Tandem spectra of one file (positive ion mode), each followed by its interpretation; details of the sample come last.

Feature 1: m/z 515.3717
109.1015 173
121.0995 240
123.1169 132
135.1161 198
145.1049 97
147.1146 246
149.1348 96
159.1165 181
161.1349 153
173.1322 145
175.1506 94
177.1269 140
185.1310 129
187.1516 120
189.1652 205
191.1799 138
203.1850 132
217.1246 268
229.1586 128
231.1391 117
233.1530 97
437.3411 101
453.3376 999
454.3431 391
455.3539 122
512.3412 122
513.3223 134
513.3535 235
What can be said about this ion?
Ion formula C32H51O5+; adduct and structure open. Confidence 0.94. Eluted at 6.8 min.
Peaks: m/z 109.1015 C8H13+; m/z 123.1169 C9H15+; m/z 135.1161 C10H15+; m/z 159.1165 C12H15+; m/z 173.1322 C13H17+; m/z 177.1269 C12H17O+; m/z 191.1799 C14H23+; m/z 229.1586 C16H21O+; m/z 233.1530 C15H21O2+; m/z 437.3411 C30H45O2+; m/z 453.3376 C30H45O3+; m/z 455.3539 C30H47O3+

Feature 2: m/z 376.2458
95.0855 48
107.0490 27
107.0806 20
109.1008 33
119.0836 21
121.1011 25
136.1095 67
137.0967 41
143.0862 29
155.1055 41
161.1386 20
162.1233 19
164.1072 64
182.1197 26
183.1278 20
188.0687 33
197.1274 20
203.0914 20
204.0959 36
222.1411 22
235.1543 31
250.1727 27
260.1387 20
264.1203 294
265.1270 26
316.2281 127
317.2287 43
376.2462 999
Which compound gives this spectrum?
Ion formula C20H35NNaO4+; adduct and structure open. This ion alone may not settle the call. Confidence 0.93. Eluted at 6.9 min.
Peaks: m/z 95.0855 C7H11+; m/z 107.0490 C7H7O+; m/z 109.1008 C8H13+; m/z 136.1095 C7H15NNa+; m/z 137.0967 C9H13O+; m/z 143.0862 C11H11+; m/z 164.1072 C10H14NO+; m/z 188.0687 C9H11NNaO2+; m/z 264.1203 C12H19NNaO4+; m/z 316.2281 C20H30NO2+; m/z 376.2462 C20H35NNaO4+ precursor

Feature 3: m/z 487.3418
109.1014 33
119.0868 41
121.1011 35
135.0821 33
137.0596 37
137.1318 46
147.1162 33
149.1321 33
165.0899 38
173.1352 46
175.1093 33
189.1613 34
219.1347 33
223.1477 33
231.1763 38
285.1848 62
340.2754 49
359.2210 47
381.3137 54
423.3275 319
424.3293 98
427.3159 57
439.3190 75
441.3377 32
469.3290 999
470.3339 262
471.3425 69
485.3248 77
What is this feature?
C30H47O5+; most likely C30H46O5 as [M+H]+. No structure assigned. Confidence 0.95. Eluted at 7.1 min.
Peaks: m/z 137.1318 C10H17+; m/z 285.1848 C19H25O2+; m/z 359.2210 C22H31O4+; m/z 381.3137 C27H41O+; m/z 423.3275 C29H43O2+; m/z 439.3190 C29H43O3+; m/z 469.3290 C30H45O4+

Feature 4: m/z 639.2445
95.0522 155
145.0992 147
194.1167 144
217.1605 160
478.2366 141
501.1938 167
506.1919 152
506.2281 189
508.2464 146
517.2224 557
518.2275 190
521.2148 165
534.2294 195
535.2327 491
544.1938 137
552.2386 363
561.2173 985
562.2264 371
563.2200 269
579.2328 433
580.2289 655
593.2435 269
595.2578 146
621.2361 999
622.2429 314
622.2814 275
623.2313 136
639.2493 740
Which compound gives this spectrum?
Formula only (level 4): C33H31FN8O5, [M+H]+. Eluted at 7.2 min.
Peaks: m/z 508.2464 C29H30N7O2+; m/z 521.2148 C29H27N7O3+•; m/z 534.2294 C32H29FN5O2+; m/z 544.1938 C30H24N8O3+•; m/z 561.2173 C31H26FN8O2+; m/z 579.2328 C32H31N6O5+; m/z 580.2289 C31H30N7O5+; m/z 593.2435 C32H30FN8O3+; m/z 595.2578 C32H32FN8O3+; m/z 621.2361 C33H30FN8O4+; m/z 622.2429 C33H31FN8O4+•; m/z 623.2313 C33H30FN7O5+•; m/z 639.2493 C33H32FN8O5+ precursor

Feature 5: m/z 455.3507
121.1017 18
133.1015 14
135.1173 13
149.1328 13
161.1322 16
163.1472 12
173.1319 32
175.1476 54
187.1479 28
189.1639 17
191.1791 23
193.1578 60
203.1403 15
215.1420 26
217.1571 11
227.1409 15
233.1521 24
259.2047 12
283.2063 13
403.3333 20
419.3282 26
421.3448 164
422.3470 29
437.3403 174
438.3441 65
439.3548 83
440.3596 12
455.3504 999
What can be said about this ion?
Ion formula C30H47O3+; adduct and structure open. Confidence 0.99. Eluted at 7.4 min.
Peaks: m/z 135.1173 C10H15+; m/z 149.1328 C11H17+; m/z 161.1322 C12H17+; m/z 163.1472 C12H19+; m/z 173.1319 C13H17+; m/z 175.1476 C13H19+; m/z 187.1479 C14H19+; m/z 189.1639 C14H21+; m/z 191.1791 C14H23+; m/z 193.1578 C13H21O+; m/z 215.1420 C15H19O+; m/z 259.2047 C18H27O+; m/z 283.2063 C20H27O+; m/z 419.3282 C30H43O+; m/z 437.3403 C30H45O2+; m/z 455.3504 C30H47O3+ precursor

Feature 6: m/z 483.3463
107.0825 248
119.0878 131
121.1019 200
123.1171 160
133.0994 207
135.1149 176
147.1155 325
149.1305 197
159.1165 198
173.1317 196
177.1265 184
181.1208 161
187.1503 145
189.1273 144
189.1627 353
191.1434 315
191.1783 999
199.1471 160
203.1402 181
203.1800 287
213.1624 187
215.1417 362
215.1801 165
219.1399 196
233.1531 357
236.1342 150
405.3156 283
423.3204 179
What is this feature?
Ion formula C31H47O4+; adduct and structure open. Confidence 0.99. Eluted at 7.5 min.
Peaks: m/z 123.1171 C9H15+; m/z 159.1165 C12H15+; m/z 173.1317 C13H17+; m/z 177.1265 C12H17O+; m/z 189.1273 C13H17O+; m/z 189.1627 C14H21+; m/z 191.1434 C13H19O+; m/z 191.1783 C14H23+; m/z 199.1471 C15H19+; m/z 203.1800 C15H23+; m/z 215.1801 C16H23+; m/z 233.1531 C15H21O2+; m/z 405.3156 C29H41O+

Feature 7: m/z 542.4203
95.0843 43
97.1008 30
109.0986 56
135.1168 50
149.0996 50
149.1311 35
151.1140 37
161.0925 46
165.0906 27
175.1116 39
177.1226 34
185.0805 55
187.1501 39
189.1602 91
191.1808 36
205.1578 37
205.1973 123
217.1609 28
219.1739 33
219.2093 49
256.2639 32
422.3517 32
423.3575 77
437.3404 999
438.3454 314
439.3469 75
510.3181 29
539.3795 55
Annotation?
C34H56NO4+; most likely C34H52O4 as [M+NH4]+. No structure assigned. Confidence 0.91. Eluted at 8.1 min.
Peaks: m/z 135.1168 C10H15+; m/z 185.0805 C9H13O4+; m/z 437.3404 C30H45O2+

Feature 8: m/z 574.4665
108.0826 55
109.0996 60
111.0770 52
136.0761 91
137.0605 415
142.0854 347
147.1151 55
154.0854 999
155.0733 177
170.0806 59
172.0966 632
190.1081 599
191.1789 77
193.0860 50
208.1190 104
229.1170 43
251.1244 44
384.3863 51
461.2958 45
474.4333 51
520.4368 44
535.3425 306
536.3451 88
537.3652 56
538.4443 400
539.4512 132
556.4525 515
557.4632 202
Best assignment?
Ion formula probably C32H64NO7+. Confidence 0.80. Eluted at 8.1 min.
Peaks: m/z 136.0761 C8H10NO+; m/z 137.0605 C8H9O2+; m/z 142.0854 C7H12NO2+; m/z 154.0854 C8H12NO2+; m/z 155.0733 C11H9N+•; m/z 170.0806 C8H12NO3+; m/z 172.0966 C8H14NO3+; m/z 190.1081 C8H16NO4+; m/z 191.1789 C14H23+; m/z 193.0860 C11H13O3+; m/z 520.4368 C32H58NO4+; m/z 538.4443 C32H60NO5+

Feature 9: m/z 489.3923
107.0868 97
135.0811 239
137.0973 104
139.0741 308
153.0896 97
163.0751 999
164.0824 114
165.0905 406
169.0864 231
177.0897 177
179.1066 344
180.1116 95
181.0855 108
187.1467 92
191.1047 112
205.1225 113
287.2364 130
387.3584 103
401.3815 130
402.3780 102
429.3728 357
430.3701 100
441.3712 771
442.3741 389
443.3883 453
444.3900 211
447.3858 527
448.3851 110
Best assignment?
Ion formula C31H53O4+; adduct and structure open. Likely class: Prenol lipids. Confidence 0.99. Eluted at 8.2 min.
Peaks: m/z 135.0811 C9H11O+; m/z 163.0751 C10H11O2+; m/z 164.0824 C10H12O2+•; m/z 165.0905 C10H13O2+; m/z 169.0864 C9H13O3+; m/z 179.1066 C11H15O2+; m/z 181.0855 C10H13O3+; m/z 205.1225 C13H17O2+; m/z 287.2364 C20H31O+; m/z 429.3728 C29H49O2+; m/z 441.3712 C30H49O2+; m/z 443.3883 C30H51O2+

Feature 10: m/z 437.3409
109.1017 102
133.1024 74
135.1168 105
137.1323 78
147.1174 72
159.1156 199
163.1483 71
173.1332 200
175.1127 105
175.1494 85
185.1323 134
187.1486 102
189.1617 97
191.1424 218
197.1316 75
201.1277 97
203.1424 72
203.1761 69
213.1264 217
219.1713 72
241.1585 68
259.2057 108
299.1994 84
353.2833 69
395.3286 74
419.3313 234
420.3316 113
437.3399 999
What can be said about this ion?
C30H45O2+; most likely C30H44O2 as [M+H]+. No structure assigned. Likely class: Prenol lipids. Confidence 0.79. Eluted at 8.3 min.
Peaks: m/z 109.1017 C8H13+; m/z 135.1168 C10H15+; m/z 137.1323 C10H17+; m/z 147.1174 C11H15+; m/z 163.1483 C12H19+; m/z 173.1332 C13H17+; m/z 185.1323 C14H17+; m/z 187.1486 C14H19+; m/z 191.1424 C13H19O+; m/z 197.1316 C15H17+; m/z 201.1277 C14H17O+; m/z 203.1424 C14H19O+; m/z 213.1264 C15H17O+; m/z 241.1585 C17H21O+; m/z 259.2057 C18H27O+; m/z 299.1994 C20H27O2+; m/z 353.2833 C25H37O+; m/z 395.3286 C28H43O+; m/z 419.3313 C30H43O+; m/z 437.3399 C30H45O2+ precursor

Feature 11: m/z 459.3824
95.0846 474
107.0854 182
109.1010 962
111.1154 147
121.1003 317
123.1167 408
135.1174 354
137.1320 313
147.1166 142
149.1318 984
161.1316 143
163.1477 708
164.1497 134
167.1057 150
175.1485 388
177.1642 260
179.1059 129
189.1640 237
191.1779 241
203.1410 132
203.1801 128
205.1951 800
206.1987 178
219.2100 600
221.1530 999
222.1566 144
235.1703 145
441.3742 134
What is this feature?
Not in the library, but it fragments like Alpha-Boswellic acid (CC1(C)CCC2(C)CCC3(C)C(=CCC4C5(C)CCC(O)C(C)(C(=O)O)C5CCC43C)C2C1) offset by +2.0157 = +H2. That gives C30H50O3 ([M+H]+). The formula is firmer than the structure. Eluted at 8.3 min.
Peaks: m/z 95.0846 C7H11+; m/z 107.0854 C8H11+; m/z 109.1010 C8H13+; m/z 123.1167 C9H15+; m/z 135.1174 C10H15+; m/z 137.1320 C10H17+; m/z 147.1166 C11H15+; m/z 149.1318 C11H17+; m/z 161.1316 C12H17+; m/z 163.1477 C12H19+; m/z 175.1485 C13H19+; m/z 177.1642 C13H21+; m/z 189.1640 C14H21+; m/z 203.1801 C15H23+; m/z 205.1951 C15H25+; m/z 219.2100 C16H27+; m/z 221.1530 C14H21O2+; m/z 441.3742 C30H49O2+

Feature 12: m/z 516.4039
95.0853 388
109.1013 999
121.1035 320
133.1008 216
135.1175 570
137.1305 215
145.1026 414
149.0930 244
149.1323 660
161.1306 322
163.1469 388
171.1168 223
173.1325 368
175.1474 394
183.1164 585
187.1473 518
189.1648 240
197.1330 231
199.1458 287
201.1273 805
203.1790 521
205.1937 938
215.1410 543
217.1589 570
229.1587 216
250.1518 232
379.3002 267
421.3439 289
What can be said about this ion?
C32H54NO4+; most likely C32H50O4 as [M+NH4]+. No structure assigned. Confidence 0.94. Eluted at 8.7 min.
Peaks: m/z 95.0853 C7H11+; m/z 109.1013 C8H13+; m/z 135.1175 C10H15+; m/z 149.1323 C11H17+; m/z 171.1168 C13H15+; m/z 173.1325 C13H17+; m/z 175.1474 C13H19+; m/z 183.1164 C14H15+; m/z 187.1473 C14H19+; m/z 197.1330 C15H17+; m/z 201.1273 C14H17O+; m/z 203.1790 C15H23+; m/z 217.1589 C15H21O+; m/z 229.1587 C16H21O+

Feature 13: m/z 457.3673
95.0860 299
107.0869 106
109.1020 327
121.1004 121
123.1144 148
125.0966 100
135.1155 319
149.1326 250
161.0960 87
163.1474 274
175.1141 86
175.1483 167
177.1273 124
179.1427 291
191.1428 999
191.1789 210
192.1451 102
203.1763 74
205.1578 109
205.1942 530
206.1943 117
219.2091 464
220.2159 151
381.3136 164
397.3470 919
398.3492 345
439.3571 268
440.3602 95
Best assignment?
Ion formula C30H49O3+; adduct and structure open. Confidence 1.00. Eluted at 9.0 min.
Peaks: m/z 95.0860 C7H11+; m/z 109.1020 C8H13+; m/z 125.0966 C8H13O+; m/z 149.1326 C11H17+; m/z 161.0960 C11H13O+; m/z 163.1474 C12H19+; m/z 175.1483 C13H19+; m/z 177.1273 C12H17O+; m/z 179.1427 C12H19O+; m/z 191.1428 C13H19O+; m/z 191.1789 C14H23+; m/z 205.1578 C14H21O+; m/z 205.1942 C15H25+; m/z 381.3136 C27H41O+; m/z 397.3470 C28H45O+; m/z 439.3571 C30H47O2+

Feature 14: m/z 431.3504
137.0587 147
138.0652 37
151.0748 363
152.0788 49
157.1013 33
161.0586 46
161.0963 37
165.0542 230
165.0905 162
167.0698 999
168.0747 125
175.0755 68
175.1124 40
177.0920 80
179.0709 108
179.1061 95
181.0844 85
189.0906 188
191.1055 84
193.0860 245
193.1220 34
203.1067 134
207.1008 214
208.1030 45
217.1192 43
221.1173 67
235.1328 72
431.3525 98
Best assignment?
Ion formula probably C28H47O3+. Confidence 0.72. Eluted at 9.2 min.
Peaks: m/z 137.0587 C8H9O2+; m/z 151.0748 C9H11O2+; m/z 161.0586 C10H9O2+; m/z 165.0542 C9H9O3+; m/z 165.0905 C10H13O2+; m/z 167.0698 C9H11O3+; m/z 175.0755 C11H11O2+; m/z 179.0709 C10H11O3+; m/z 179.1061 C11H15O2+; m/z 189.0906 C12H13O2+; m/z 191.1055 C12H15O2+; m/z 193.0860 C11H13O3+; m/z 203.1067 C13H15O2+; m/z 207.1008 C12H15O3+; m/z 221.1173 C13H17O3+; m/z 235.1328 C14H19O3+; m/z 431.3525 C28H47O3+ precursor

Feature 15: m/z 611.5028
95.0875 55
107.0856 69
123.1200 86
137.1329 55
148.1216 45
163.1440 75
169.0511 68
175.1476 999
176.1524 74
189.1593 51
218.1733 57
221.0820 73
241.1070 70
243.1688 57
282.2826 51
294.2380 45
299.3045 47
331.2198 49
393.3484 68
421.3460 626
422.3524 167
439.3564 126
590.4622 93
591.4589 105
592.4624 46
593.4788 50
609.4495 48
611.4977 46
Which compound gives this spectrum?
Ion formula C40H67O4+; adduct and structure open. Likely class: Prenol lipids. Confidence 0.97. Eluted at 10.1 min.
Peaks: m/z 107.0856 C8H11+; m/z 137.1329 C10H17+; m/z 175.1476 C13H19+; m/z 421.3460 C30H45O+; m/z 439.3564 C30H47O2+; m/z 611.4977 C40H67O4+ precursor

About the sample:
Species: Atta texana
MS platform: maXis
Material: fungus garden
Setting: fungus garden layer C
Extract: dichloromethane-methanol (2:1)
Method: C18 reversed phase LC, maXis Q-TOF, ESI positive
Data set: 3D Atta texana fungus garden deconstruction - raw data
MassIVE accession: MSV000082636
